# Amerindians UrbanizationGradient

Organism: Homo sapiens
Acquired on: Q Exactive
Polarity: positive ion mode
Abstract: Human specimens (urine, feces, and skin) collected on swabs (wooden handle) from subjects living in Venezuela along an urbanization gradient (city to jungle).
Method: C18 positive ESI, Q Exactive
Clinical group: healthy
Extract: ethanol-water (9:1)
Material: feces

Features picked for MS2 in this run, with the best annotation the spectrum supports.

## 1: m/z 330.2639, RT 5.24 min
strong (>30%): 76.0396 [C2H6NO2+]
medium (5-30%): 69.0703 [C5H9+] 81.0701 [C6H9+] 83.0857 [C6H11+] 95.0857 [C7H11+] 97.1013 [C7H13+] 109.1013 [C8H13+] 121.1013 135.1169 [C10H15+] 312.2531 [C18H34NO3+ loss of H2O]
ID: Neutral formula C18H35NO4 ([M+H]+); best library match 3-hydroxyhexadecanoyl glycine, SMILES C(CCCCCC)CCCCCCC(O)CC(=O)NCC(=O)O. The spectrum does not place double bonds or branches. (Organic acids and derivatives > Carboxylic acids and derivatives)

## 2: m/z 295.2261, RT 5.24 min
strong (>30%): 71.0859 [C5H11+] 81.0701 [C6H9+] 93.0700 [C7H9+] 99.0805 [C6H11O+] 121.1013 135.1169 [C10H15+] 179.1432 [C12H19O+] 277.2160 [C18H29O2+ loss of H2O]
medium (5-30%): 95.0856 [C7H11+] 107.0856 [C8H11+]
ID: [M+H]+ of FA 18:3;O, C18H30O3; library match, given at the level the spectrum supports. The places of the oxygens and of any double bond are not determined. (fatty acid)

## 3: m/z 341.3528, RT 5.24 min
strong (>30%): 86.0966 [C5H12N+] 341.3531 [precursor]
medium (5-30%): 57.0704 [C4H9+] 69.0703 [C5H9+] 71.0859 [C5H11+] 81.0701 [C6H9+] 95.0856 [C7H11+] 103.1231 [C5H15N2+] 109.1013 [C8H13+] 324.3260 [C21H42NO+ loss of NH3]
ID: C21H45N2O+; most likely C21H44N2O as [M+H]+. No structure assigned. Likely class: Fatty Acyls.
Chance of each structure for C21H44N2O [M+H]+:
  N-(5-aminopentyl)hexadecanamide, CCCCCCCCCCCCCCCC(=O)NCCCCCN (in silico), p=0.11
  not listed, p=0.89

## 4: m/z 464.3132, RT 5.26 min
strong (>30%): 292.2997 [C20H38N+] 310.3101 [C20H40NO+] 464.3136 [precursor]
medium (5-30%): 67.0547 [C5H7+] 69.0703 [C5H9+] 81.0702 [C6H9+] 84.0810 [C5H10N+] 95.0857 [C7H11+] 109.1014 [C8H13+] 446.3026 [C23H45NO5P+ loss of H2O]
ID: C23H47NO6P+; most likely C23H46NO6P as [M+H]+. No structure assigned. Likely class: Glycerophospholipids.
Chance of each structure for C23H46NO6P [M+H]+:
  CCCCCC=CCC=CCCCCCCCCNCCOP(=O)(O)OCC(O)CO (in silico), p=0.13
  not listed, p=0.87

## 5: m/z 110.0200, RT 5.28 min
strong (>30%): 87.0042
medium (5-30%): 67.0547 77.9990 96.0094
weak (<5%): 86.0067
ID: Not annotated.

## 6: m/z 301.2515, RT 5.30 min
strong (>30%): 283.2420 [C21H31+ loss of H2O] 301.2521 [precursor]
medium (5-30%): 95.0868 121.1013 135.1169 [C10H15+] 147.1170 [C11H15+] 151.1120 [C10H15O+] 161.1327 [C12H17+] 173.1327 [C13H17+] 201.1639 [C15H21+]
ID: The ion is C21H33O+. Likely class: Steroids and steroid derivatives.

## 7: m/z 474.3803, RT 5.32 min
strong (>30%): 104.1071 [C5H14NO+] 474.3796 [precursor]
medium (5-30%): 81.0701 [C6H9+] 95.0856 [C7H11+] 109.1013 [C8H13+] 118.0864 [C5H12NO2+] 121.1014 132.1020 [C6H14NO2+] 149.0963 [C10H13O+] 165.0912 [C10H13O2+]
ID: Ion formula probably C26H52NO6+.

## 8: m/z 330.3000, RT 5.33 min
strong (>30%): 60.0449 [C2H6NO+] 95.0856 [C7H11+] 252.2687 [C17H34N+ loss of C2H6O3] 270.2791 [C17H36NO+ loss of C2H4O2] 294.2788 [C19H36NO+ loss of 2 H2O] 312.2893 [C19H38NO2+ loss of H2O]
medium (5-30%): 67.0546 [C5H7+] 81.0701 [C6H9+] 109.1013 [C8H13+] 330.2995 [precursor]
ID: C19H40NO3+; most likely C19H39NO3 as [M+H]+. No structure assigned. Likely class: Sphingolipids.
